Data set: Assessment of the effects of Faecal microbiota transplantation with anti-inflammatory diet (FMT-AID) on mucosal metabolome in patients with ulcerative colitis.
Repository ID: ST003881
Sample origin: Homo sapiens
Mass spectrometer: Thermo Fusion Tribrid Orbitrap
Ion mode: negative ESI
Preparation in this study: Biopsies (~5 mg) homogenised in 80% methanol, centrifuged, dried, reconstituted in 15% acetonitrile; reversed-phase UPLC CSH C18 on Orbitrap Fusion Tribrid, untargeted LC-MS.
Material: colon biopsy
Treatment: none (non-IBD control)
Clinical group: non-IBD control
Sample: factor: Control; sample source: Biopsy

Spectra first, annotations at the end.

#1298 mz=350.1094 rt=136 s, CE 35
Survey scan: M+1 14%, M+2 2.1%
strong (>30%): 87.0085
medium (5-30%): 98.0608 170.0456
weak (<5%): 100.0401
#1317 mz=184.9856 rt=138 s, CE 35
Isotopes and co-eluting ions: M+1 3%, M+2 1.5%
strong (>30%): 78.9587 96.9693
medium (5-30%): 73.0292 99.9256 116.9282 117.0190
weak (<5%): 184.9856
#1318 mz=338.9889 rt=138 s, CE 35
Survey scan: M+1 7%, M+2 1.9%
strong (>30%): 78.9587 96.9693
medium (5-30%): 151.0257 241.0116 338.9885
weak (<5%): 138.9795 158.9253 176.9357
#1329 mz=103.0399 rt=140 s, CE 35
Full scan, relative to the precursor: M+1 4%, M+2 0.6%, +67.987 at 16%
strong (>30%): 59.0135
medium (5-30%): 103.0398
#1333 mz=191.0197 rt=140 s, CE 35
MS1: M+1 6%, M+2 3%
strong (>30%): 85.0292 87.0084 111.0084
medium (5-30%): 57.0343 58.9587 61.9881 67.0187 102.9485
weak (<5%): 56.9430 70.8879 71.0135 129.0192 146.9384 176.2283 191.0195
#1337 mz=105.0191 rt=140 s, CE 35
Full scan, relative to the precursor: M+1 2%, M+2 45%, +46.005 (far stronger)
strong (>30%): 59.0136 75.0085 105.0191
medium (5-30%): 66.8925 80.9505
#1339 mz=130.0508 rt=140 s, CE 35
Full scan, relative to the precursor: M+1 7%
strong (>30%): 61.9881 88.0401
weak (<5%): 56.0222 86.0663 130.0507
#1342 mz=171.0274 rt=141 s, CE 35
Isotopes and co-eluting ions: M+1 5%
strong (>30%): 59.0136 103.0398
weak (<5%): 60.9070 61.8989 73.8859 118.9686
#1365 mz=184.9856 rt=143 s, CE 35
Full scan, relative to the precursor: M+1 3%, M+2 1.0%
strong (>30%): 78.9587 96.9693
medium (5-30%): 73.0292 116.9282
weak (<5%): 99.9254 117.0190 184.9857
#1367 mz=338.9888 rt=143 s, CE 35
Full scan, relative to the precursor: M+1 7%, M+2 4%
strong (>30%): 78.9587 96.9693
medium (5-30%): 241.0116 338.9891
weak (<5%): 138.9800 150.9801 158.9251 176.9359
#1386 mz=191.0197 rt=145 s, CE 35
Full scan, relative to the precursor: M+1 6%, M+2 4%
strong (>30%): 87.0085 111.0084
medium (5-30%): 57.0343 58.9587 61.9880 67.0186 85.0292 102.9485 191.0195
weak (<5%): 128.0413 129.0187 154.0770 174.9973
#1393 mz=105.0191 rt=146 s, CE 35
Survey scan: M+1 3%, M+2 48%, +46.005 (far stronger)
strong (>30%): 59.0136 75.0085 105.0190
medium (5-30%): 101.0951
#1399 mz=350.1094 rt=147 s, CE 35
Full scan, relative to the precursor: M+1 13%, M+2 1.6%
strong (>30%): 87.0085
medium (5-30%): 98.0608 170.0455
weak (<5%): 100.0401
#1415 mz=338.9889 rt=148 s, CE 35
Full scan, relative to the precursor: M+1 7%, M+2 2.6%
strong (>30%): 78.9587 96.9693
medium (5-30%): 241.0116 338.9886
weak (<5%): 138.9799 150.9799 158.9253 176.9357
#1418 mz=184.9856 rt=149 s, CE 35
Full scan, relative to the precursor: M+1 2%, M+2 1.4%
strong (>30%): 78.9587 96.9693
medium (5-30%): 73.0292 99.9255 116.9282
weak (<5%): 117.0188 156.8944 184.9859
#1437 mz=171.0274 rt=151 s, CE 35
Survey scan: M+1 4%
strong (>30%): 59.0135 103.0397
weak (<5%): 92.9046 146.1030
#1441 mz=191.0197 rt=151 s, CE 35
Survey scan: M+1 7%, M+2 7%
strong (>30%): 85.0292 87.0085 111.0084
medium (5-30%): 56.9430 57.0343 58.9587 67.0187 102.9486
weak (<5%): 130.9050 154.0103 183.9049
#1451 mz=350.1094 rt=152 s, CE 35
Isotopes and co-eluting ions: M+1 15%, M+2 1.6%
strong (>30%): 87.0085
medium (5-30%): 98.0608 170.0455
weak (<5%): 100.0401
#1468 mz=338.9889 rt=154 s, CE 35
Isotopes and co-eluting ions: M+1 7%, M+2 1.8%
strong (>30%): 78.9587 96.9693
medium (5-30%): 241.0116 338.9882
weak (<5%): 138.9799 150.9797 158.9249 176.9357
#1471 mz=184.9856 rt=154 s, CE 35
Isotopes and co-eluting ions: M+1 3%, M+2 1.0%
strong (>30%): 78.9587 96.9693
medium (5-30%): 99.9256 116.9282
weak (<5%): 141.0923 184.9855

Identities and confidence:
1298 (350.1094): C13H20NO10-; most likely C13H21NO10 as [M-H]-. No structure assigned. Class: Organooxygen compounds.
Candidates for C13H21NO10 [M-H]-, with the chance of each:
  47% N-Acetyl-9-O-acetylneuraminic acid, CC(=O)NC1C(O)CC(O)(C(=O)O)OC1C(O)C(O)COC(C)=O
  10% 7-O-Acetyl-N-acetylneuraminic acid, CC(=O)NC1C(O)CC(O)(C(=O)O)OC1C(OC(C)=O)C(O)CO
  5% CC(=O)NC(C(O)CC(=O)C(=O)O)C(O)C(O)C(O)COC(C)=O
  4% CC(=O)NC1C(O)CC(O)(C(=O)O)OC1C(O)C(CO)OC(C)=O
  3% CC(=O)NC1C(OC(C)=O)CC(O)(C(=O)O)OC1C(O)C(O)CO
  31% not listed
Annotated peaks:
  170.0456 = C7H8NO4- loss of C6H12O6
  98.0608 = C5H8NO-
  87.0085 = C3H3O3-
1317 (184.9856): C3H6O7P-; most likely C3H7O7P as [M-H]-. No structure assigned.
Candidates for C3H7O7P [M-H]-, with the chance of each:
  34% 2-phosphoglyceric acid, O=C(O)C(CO)OP(=O)(O)O
  30% 3-phosphoglyceric acid, O=C(O)C(O)COP(=O)(O)O
  4% phosphono 2,3-dihydroxypropanoate, O=C(OP(=O)(O)O)C(O)CO
  32% not listed
Annotated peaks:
  184.9856 = C3H6O7P- (precursor)
  96.9693 = H2O4P- loss of C3H4O3
  78.9587 = O3P- loss of C3H6O4
  73.0292 = C3H5O2- loss of HO5P
1318 (338.9889): C6H13O12P2-; most likely C6H14O12P2 as [M-H]-. No structure assigned. Class: Organooxygen compounds.
Candidates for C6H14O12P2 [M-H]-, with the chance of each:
  30% Fosfructose, O=P(O)(O)OCC1OC(O)(COP(=O)(O)O)C(O)C1O
  14% 1,6-di-O-phosphono-fructose, O=C(COP(=O)(O)O)C(O)C(O)C(O)COP(=O)(O)O
  13% Fructose 2,6-bisphosphate, O=P(O)(O)OCC1OC(CO)(OP(=O)(O)O)C(O)C1O
  43% not listed
Annotated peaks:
  338.9885 = C6H13O12P2- (precursor)
  241.0116 = C6H10O8P- loss of H3PO4
  96.9693 = H2O4P-
  78.9587 = O3P-
1329 (103.0399): Composition C4H7O3-; not identified further.
Annotated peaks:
  103.0398 = C4H7O3- (precursor)
  59.0135 = C2H3O2- loss of C2H4O
1333 (191.0197): Level 2: Citric acid | C6H8O7 | [M-H]- | C(=O)(O)CC(O)(CC(=O)O)C(=O)O.
Annotated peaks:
  191.0195 = C6H7O7- (precursor)
  129.0192 = C5H5O4- loss of CH2O3
  111.0084 = C5H3O3- loss of CH4O4
  87.0084 = C3H3O3- loss of C3H4O4
  85.0292 = C4H5O2- loss of C2H2O5
  67.0187 = C4H3O- loss of C2H4O6
  57.0343 = C3H5O- loss of C3H2O6
1337 (105.0191): Composition C3H5O4-; not identified further.
Annotated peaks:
  105.0191 = C3H5O4- (precursor)
  75.0085 = C2H3O3- loss of CH2O
  59.0136 = C2H3O2- loss of CH2O2
1339 (130.0508): Composition C5H8NO3-; not identified further.
Annotated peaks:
  130.0507 = C5H8NO3- (precursor)
  88.0401 = C3H6NO2- loss of C2H2O
1342 (171.0274): Composition C5H8NaO5-; not identified further. This ion alone may not settle the call.
Annotated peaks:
  103.0398 = C4H7O3- loss of CHNaO2
  59.0136 = C2H3O2- loss of C3H5NaO3
1365 (184.9856): C3H6O7P-; most likely C3H7O7P as [M-H]-. No structure assigned.
Candidates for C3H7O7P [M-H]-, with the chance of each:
  34% 2-phosphoglyceric acid, O=C(O)C(CO)OP(=O)(O)O
  30% 3-phosphoglyceric acid, O=C(O)C(O)COP(=O)(O)O
  4% phosphono 2,3-dihydroxypropanoate, O=C(OP(=O)(O)O)C(O)CO
  32% not listed
Annotated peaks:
  184.9857 = C3H6O7P- (precursor)
  96.9693 = H2O4P- loss of C3H4O3
  78.9587 = O3P- loss of C3H6O4
  73.0292 = C3H5O2- loss of HO5P
1367 (338.9888): C6H13O12P2-; most likely C6H14O12P2 as [M-H]-. No structure assigned. Class: Organooxygen compounds.
Candidates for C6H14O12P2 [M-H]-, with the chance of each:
  30% Fosfructose, O=P(O)(O)OCC1OC(O)(COP(=O)(O)O)C(O)C1O
  14% 1,6-di-O-phosphono-fructose, O=C(COP(=O)(O)O)C(O)C(O)C(O)COP(=O)(O)O
  13% Fructose 2,6-bisphosphate, O=P(O)(O)OCC1OC(CO)(OP(=O)(O)O)C(O)C1O
  43% not listed
Annotated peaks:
  338.9891 = C6H13O12P2- (precursor)
  241.0116 = C6H10O8P- loss of H3PO4
  96.9693 = H2O4P-
  78.9587 = O3P-
1386 (191.0197): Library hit: Citric acid; C6H8O7; [M-H]-; O=C(O)CC(O)(CC(=O)O)C(=O)O. Class: Organic acids and derivatives > Carboxylic acids and derivatives.
Annotated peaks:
  191.0195 = C6H7O7- (precursor)
  129.0187 = C5H5O4- loss of CH2O3
  111.0084 = C5H3O3- loss of CH4O4
  87.0085 = C3H3O3- loss of C3H4O4
  85.0292 = C4H5O2- loss of C2H2O5
  67.0186 = C4H3O- loss of C2H4O6
  57.0343 = C3H5O- loss of C3H2O6
1393 (105.0191): Composition C3H5O4-; not identified further.
Annotated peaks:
  105.0190 = C3H5O4- (precursor)
  75.0085 = C2H3O3- loss of CH2O
  59.0136 = C2H3O2- loss of CH2O2
1399 (350.1094): C13H20NO10-; most likely C13H21NO10 as [M-H]-. No structure assigned. Class: Organooxygen compounds.
Candidates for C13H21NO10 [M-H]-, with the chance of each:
  47% N-Acetyl-9-O-acetylneuraminic acid, CC(=O)NC1C(O)CC(O)(C(=O)O)OC1C(O)C(O)COC(C)=O
  10% 7-O-Acetyl-N-acetylneuraminic acid, CC(=O)NC1C(O)CC(O)(C(=O)O)OC1C(OC(C)=O)C(O)CO
  5% CC(=O)NC(C(O)CC(=O)C(=O)O)C(O)C(O)C(O)COC(C)=O
  4% CC(=O)NC1C(O)CC(O)(C(=O)O)OC1C(O)C(CO)OC(C)=O
  3% CC(=O)NC1C(OC(C)=O)CC(O)(C(=O)O)OC1C(O)C(O)CO
  31% not listed
Annotated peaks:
  170.0455 = C7H8NO4- loss of C6H12O6
  98.0608 = C5H8NO-
  87.0085 = C3H3O3-
1415 (338.9889): C6H13O12P2-; most likely C6H14O12P2 as [M-H]-. No structure assigned. Class: Organooxygen compounds.
Candidates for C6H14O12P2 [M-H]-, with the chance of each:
  30% Fosfructose, O=P(O)(O)OCC1OC(O)(COP(=O)(O)O)C(O)C1O
  14% 1,6-di-O-phosphono-fructose, O=C(COP(=O)(O)O)C(O)C(O)C(O)COP(=O)(O)O
  13% Fructose 2,6-bisphosphate, O=P(O)(O)OCC1OC(CO)(OP(=O)(O)O)C(O)C1O
  43% not listed
Annotated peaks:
  338.9886 = C6H13O12P2- (precursor)
  241.0116 = C6H10O8P- loss of H3PO4
  96.9693 = H2O4P-
  78.9587 = O3P-
1418 (184.9856): C3H6O7P-; most likely C3H7O7P as [M-H]-. No structure assigned.
Candidates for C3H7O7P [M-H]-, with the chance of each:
  34% 2-phosphoglyceric acid, O=C(O)C(CO)OP(=O)(O)O
  30% 3-phosphoglyceric acid, O=C(O)C(O)COP(=O)(O)O
  4% phosphono 2,3-dihydroxypropanoate, O=C(OP(=O)(O)O)C(O)CO
  32% not listed
Annotated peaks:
  184.9859 = C3H6O7P- (precursor)
  96.9693 = H2O4P- loss of C3H4O3
  78.9587 = O3P- loss of C3H6O4
  73.0292 = C3H5O2- loss of HO5P
1437 (171.0274): Composition C5H8NaO5-; not identified further. This ion alone may not settle the call.
Annotated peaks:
  103.0397 = C4H7O3- loss of CHNaO2
  59.0135 = C2H3O2- loss of C3H5NaO3
1441 (191.0197): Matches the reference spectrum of Citric acid. Formula C6H8O7, ion [M-H]-, structure O=C(O)CC(O)(CC(=O)O)C(=O)O. No standard was run, so an isomer is possible. Compound class: Organic acids and derivatives / Carboxylic acids and derivatives.
Annotated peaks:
  111.0084 = C5H3O3- loss of CH4O4
  87.0085 = C3H3O3- loss of C3H4O4
  85.0292 = C4H5O2- loss of C2H2O5
  67.0187 = C4H3O- loss of C2H4O6
  57.0343 = C3H5O- loss of C3H2O6
1451 (350.1094): C13H20NO10-; most likely C13H21NO10 as [M-H]-. No structure assigned. Class: Organooxygen compounds.
Candidates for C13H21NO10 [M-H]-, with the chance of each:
  47% N-Acetyl-9-O-acetylneuraminic acid, CC(=O)NC1C(O)CC(O)(C(=O)O)OC1C(O)C(O)COC(C)=O
  10% 7-O-Acetyl-N-acetylneuraminic acid, CC(=O)NC1C(O)CC(O)(C(=O)O)OC1C(OC(C)=O)C(O)CO
  5% CC(=O)NC(C(O)CC(=O)C(=O)O)C(O)C(O)C(O)COC(C)=O
  4% CC(=O)NC1C(O)CC(O)(C(=O)O)OC1C(O)C(CO)OC(C)=O
  3% CC(=O)NC1C(OC(C)=O)CC(O)(C(=O)O)OC1C(O)C(O)CO
  31% not listed
Annotated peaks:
  170.0455 = C7H8NO4- loss of C6H12O6
  98.0608 = C5H8NO-
  87.0085 = C3H3O3-
1468 (338.9889): C6H13O12P2-; most likely C6H14O12P2 as [M-H]-. No structure assigned. Class: Organooxygen compounds.
Candidates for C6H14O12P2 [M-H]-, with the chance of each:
  30% Fosfructose, O=P(O)(O)OCC1OC(O)(COP(=O)(O)O)C(O)C1O
  14% 1,6-di-O-phosphono-fructose, O=C(COP(=O)(O)O)C(O)C(O)C(O)COP(=O)(O)O
  13% Fructose 2,6-bisphosphate, O=P(O)(O)OCC1OC(CO)(OP(=O)(O)O)C(O)C1O
  43% not listed
Annotated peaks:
  338.9882 = C6H13O12P2- (precursor)
  241.0116 = C6H10O8P- loss of H3PO4
  96.9693 = H2O4P-
  78.9587 = O3P-
1471 (184.9856): C3H6O7P-; most likely C3H7O7P as [M-H]-. No structure assigned.
Candidates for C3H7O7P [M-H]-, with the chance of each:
  34% 2-phosphoglyceric acid, O=C(O)C(CO)OP(=O)(O)O
  30% 3-phosphoglyceric acid, O=C(O)C(O)COP(=O)(O)O
  4% phosphono 2,3-dihydroxypropanoate, O=C(OP(=O)(O)O)C(O)CO
  32% not listed
Annotated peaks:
  184.9855 = C3H6O7P- (precursor)
  96.9693 = H2O4P- loss of C3H4O3
  78.9587 = O3P- loss of C3H6O4
